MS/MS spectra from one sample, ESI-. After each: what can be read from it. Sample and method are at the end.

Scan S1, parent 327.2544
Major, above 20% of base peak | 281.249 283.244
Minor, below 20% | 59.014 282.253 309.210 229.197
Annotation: The ion is C19H35O4-. Estimated probability 1.00. tR 2 s. Energy setting: 28.
Assigned peaks: 59.014 C2H3O2-; 229.197 C17H25- (loss of C2H10O4); 281.249 C18H33O2- (loss of CH2O2)

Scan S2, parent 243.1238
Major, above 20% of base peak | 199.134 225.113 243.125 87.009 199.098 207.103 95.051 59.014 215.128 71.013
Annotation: The ion is C12H19O5-. Estimated probability 0.99. tR 3 s. Energy setting: 28.
Assigned peaks: 59.014 C2H3O2- (loss of C10H16O3); 71.013 C3H3O2- (loss of C9H16O3); 87.009 C3H3O3- (loss of C9H16O2); 95.051 C6H7O- (loss of C6H12O4); 199.098 C10H15O4- (loss of C2H4O); 199.134 C11H19O3- (loss of CO2); 207.103 C12H15O3- (loss of 2 H2O); 225.113 C12H17O4- (loss of H2O); 243.125 C12H19O5- precursor

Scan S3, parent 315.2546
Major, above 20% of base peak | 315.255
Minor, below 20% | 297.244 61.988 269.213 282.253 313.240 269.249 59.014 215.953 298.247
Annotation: The ion is C18H35O4-. Estimated probability 0.98. tR 5 s. Energy setting: 28.
Assigned peaks: 59.014 C2H3O2-; 269.213 C16H29O3- (loss of C2H6O); 269.249 C17H33O2- (loss of CH2O2); 297.244 C18H33O3- (loss of H2O); 315.255 C18H35O4- precursor

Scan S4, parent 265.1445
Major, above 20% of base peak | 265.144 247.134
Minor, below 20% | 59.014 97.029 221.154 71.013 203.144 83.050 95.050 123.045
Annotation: The ion is C15H21O4-. Estimated probability 0.93. tR 5 s. Energy setting: 28.
Assigned peaks: 59.014 C2H3O2-; 83.050 C5H7O- (loss of C10H14O3); 95.050 C6H7O- (loss of C9H14O3); 97.029 C5H5O2- (loss of C10H16O2); 123.045 C7H7O2- (loss of C8H14O2); 203.144 C14H19O- (loss of CH2O3); 221.154 C14H21O2- (loss of CO2); 247.134 C15H19O3- (loss of H2O); 265.144 C15H21O4- precursor

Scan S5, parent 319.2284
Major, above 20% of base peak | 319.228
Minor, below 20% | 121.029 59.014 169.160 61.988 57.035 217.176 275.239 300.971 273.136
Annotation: The ion is C20H31O3-. Estimated probability 0.97. tR 6 s. Energy setting: 28.
Assigned peaks: 57.035 C3H5O-; 59.014 C2H3O2-; 121.029 C7H5O2- (loss of C13H26O); 169.160 C11H21O- (loss of C9H10O2); 275.239 C19H31O- (loss of CO2); 319.228 C20H31O3- precursor

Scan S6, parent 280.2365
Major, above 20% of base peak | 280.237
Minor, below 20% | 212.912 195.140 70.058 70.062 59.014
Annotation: No confident match or formula. tR 7 s. Energy setting: 28.

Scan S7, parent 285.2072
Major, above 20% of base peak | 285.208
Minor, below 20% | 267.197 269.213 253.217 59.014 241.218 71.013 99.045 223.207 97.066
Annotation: The ion is C16H29O4-. Estimated probability 0.99. tR 8 s. Energy setting: 28.
Assigned peaks: 59.014 C2H3O2-; 71.013 C3H3O2-; 97.066 C6H9O- (loss of C10H20O3); 99.045 C5H7O2- (loss of C11H22O2); 223.207 C15H27O- (loss of CH2O3); 241.218 C15H29O2- (loss of CO2); 267.197 C16H27O3- (loss of H2O); 285.208 C16H29O4- precursor

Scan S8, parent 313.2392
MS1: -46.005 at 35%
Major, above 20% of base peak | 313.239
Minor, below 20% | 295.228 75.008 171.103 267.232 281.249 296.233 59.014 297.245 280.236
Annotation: The ion is C18H33O4-. Estimated probability 1.00. tR 9 s. Energy setting: 28.
Assigned peaks: 59.014 C2H3O2-; 75.008 C2H3O3-; 171.103 C9H15O3- (loss of C9H18O); 267.232 C17H31O2- (loss of CH2O2); 295.228 C18H31O3- (loss of H2O); 313.239 C18H33O4- precursor

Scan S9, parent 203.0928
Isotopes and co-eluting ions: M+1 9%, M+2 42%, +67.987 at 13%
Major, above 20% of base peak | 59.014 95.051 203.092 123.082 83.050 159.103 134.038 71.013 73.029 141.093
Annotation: The ion is C9H15O5-. Estimated probability 0.99. tR 12 s. Energy setting: 28.
Assigned peaks: 59.014 C2H3O2- (loss of C7H12O3); 71.013 C3H3O2- (loss of C6H12O3); 73.029 C3H5O2- (loss of C6H10O3); 83.050 C5H7O- (loss of C4H8O4); 95.051 C6H7O- (loss of C3H8O4); 123.082 C8H11O- (loss of CH4O4); 134.038 C8H6O2-•; 141.093 C8H13O2- (loss of CH2O3); 159.103 C8H15O3- (loss of CO2); 203.092 C9H15O5- precursor

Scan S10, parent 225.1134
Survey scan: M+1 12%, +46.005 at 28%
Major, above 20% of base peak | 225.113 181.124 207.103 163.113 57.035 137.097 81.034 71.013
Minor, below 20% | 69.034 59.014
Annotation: The ion is C12H17O4-. Estimated probability 1.00. tR 14 s. Energy setting: 28.
Assigned peaks: 57.035 C3H5O- (loss of C9H12O3); 59.014 C2H3O2- (loss of C10H14O2); 69.034 C4H5O- (loss of C8H12O3); 71.013 C3H3O2- (loss of C9H14O2); 81.034 C5H5O- (loss of C7H12O3); 137.097 C9H13O- (loss of C3H4O3); 163.113 C11H15O- (loss of CH2O3); 181.124 C11H17O2- (loss of CO2); 207.103 C12H15O3- (loss of H2O); 225.113 C12H17O4- precursor

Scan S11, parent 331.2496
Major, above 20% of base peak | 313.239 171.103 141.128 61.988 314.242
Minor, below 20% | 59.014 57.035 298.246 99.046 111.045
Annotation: The ion is C18H35O5-. Estimated probability 0.99. tR 14 s. Energy setting: 28.
Assigned peaks: 57.035 C3H5O-; 59.014 C2H3O2-; 99.046 C5H7O2-; 111.045 C6H7O2-; 141.128 C9H17O- (loss of C9H18O4); 171.103 C9H15O3- (loss of C9H20O2); 313.239 C18H33O4- (loss of H2O)

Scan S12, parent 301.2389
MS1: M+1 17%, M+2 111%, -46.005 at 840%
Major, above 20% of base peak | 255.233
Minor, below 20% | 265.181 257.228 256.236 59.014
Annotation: The ion is C17H33O4-. Estimated probability 1.00. tR 15 s. Energy setting: 28.
Assigned peaks: 59.014 C2H3O2-; 255.233 C16H31O2- (loss of CH2O2)

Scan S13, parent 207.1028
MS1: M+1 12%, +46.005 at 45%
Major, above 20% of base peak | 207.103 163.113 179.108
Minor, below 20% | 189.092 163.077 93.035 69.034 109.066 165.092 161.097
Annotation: The ion is C12H15O3-. Estimated probability 1.00. tR 18 s. Energy setting: 28.
Assigned peaks: 69.034 C4H5O- (loss of C8H10O2); 93.035 C6H5O- (loss of C6H10O2); 109.066 C7H9O- (loss of C5H6O2); 161.097 C11H13O- (loss of CH2O2); 163.077 C10H11O2- (loss of C2H4O); 163.113 C11H15O- (loss of CO2); 165.092 C10H13O2- (loss of C2H2O); 179.108 C11H15O2- (loss of CO); 189.092 C12H13O2- (loss of H2O); 207.103 C12H15O3- precursor

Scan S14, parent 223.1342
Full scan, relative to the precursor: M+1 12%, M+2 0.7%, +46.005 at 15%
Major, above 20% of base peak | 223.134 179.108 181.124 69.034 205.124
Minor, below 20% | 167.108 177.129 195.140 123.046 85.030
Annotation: The ion is C13H19O3-. Estimated probability 1.00. tR 19 s. Energy setting: 28.
Assigned peaks: 69.034 C4H5O- (loss of C9H14O2); 85.030 C4H5O2- (loss of C9H14O); 123.046 C7H7O2- (loss of C6H12O); 167.108 C10H15O2- (loss of C3H4O); 177.129 C12H17O- (loss of CH2O2); 179.108 C11H15O2- (loss of C2H4O); 181.124 C11H17O2- (loss of C2H2O); 195.140 C12H19O2- (loss of CO); 205.124 C13H17O2- (loss of H2O); 223.134 C13H19O3- precursor

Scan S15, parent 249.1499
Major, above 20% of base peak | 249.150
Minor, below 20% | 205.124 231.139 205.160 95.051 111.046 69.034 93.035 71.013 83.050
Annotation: The ion is C15H21O3-. Estimated probability 0.98. tR 22 s. Energy setting: 28.
Assigned peaks: 69.034 C4H5O- (loss of C11H16O2); 71.013 C3H3O2- (loss of C12H18O); 83.050 C5H7O- (loss of C10H14O2); 93.035 C6H5O- (loss of C9H16O2); 95.051 C6H7O- (loss of C9H14O2); 111.046 C6H7O2- (loss of C9H14O); 205.124 C13H17O2- (loss of C2H4O); 205.160 C14H21O- (loss of CO2); 231.139 C15H19O2- (loss of H2O); 249.150 C15H21O3- precursor

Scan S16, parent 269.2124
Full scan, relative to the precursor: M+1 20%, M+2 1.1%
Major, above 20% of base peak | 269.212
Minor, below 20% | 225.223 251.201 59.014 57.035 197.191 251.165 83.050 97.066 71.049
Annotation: The ion is C16H29O3-. Class: Fatty Acyls. May be an in-source fragment. Estimated probability 1.00. tR 27 s. Energy setting: 28.
Assigned peaks: 57.035 C3H5O-; 59.014 C2H3O2-; 83.050 C5H7O- (loss of C11H22O2); 97.066 C6H9O- (loss of C10H20O2); 197.191 C13H25O- (loss of C3H4O2); 225.223 C15H29O- (loss of CO2); 251.201 C16H27O2- (loss of H2O); 269.212 C16H29O3- precursor

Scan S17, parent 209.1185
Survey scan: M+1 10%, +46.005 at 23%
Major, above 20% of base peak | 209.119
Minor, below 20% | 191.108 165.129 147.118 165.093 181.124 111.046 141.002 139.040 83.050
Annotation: The ion is C12H17O3-. Estimated probability 1.00. tR 29 s. Energy setting: 28.
Assigned peaks: 83.050 C5H7O- (loss of C7H10O2); 111.046 C6H7O2- (loss of C6H10O); 139.040 C7H7O3- (loss of C5H10); 147.118 C11H15- (loss of CH2O3); 165.093 C10H13O2- (loss of C2H4O); 165.129 C11H17O- (loss of CO2); 181.124 C11H17O2- (loss of CO); 191.108 C12H15O2- (loss of H2O); 209.119 C12H17O3- precursor

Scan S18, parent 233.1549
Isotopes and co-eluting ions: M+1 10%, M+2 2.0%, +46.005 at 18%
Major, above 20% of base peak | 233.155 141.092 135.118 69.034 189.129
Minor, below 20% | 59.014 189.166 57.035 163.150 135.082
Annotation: The ion is C15H21O2-. Estimated probability 0.99. tR 29 s. Energy setting: 28.
Assigned peaks: 57.035 C3H5O- (loss of C12H16O); 59.014 C2H3O2- (loss of C13H18); 69.034 C4H5O- (loss of C11H16O); 135.082 C9H11O- (loss of C6H10O); 135.118 C10H15- (loss of C5H6O2); 141.092 C8H13O2- (loss of C7H8); 163.150 C12H19- (loss of C3H2O2); 189.129 C13H17O- (loss of C2H4O); 189.166 C14H21- (loss of CO2); 233.155 C15H21O2- precursor

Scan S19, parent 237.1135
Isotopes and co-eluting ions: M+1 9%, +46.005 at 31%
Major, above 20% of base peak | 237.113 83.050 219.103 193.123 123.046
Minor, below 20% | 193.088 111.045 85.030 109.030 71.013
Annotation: The ion is C13H17O4-. Estimated probability 0.99. tR 30 s. Energy setting: 28.
Assigned peaks: 71.013 C3H3O2- (loss of C10H14O2); 83.050 C5H7O- (loss of C8H10O3); 85.030 C4H5O2- (loss of C9H12O2); 109.030 C6H5O2- (loss of C7H12O2); 111.045 C6H7O2- (loss of C7H10O2); 123.046 C7H7O2- (loss of C6H10O2); 193.088 C11H13O3- (loss of C2H4O); 193.123 C12H17O2- (loss of CO2); 219.103 C13H15O3- (loss of H2O); 237.113 C13H17O4- precursor

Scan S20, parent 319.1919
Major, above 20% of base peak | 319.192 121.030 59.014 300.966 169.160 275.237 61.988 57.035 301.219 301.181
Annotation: The ion is C19H27O4-. Estimated probability 0.96. tR 31 s. Energy setting: 28.
Assigned peaks: 57.035 C3H5O-; 59.014 C2H3O2-; 121.030 C7H5O2- (loss of C12H22O2); 169.160 C11H21O- (loss of C8H6O3); 301.181 C19H25O3- (loss of H2O); 319.192 C19H27O4- precursor

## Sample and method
Organism: Mus musculus
Instrument: Thermo Q Exactive HF hybrid Orbitrap
Preparation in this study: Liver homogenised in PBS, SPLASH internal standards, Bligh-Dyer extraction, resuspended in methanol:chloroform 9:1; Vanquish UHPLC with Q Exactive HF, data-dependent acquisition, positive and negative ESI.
Material: liver
Medium: standard chow diet
Title: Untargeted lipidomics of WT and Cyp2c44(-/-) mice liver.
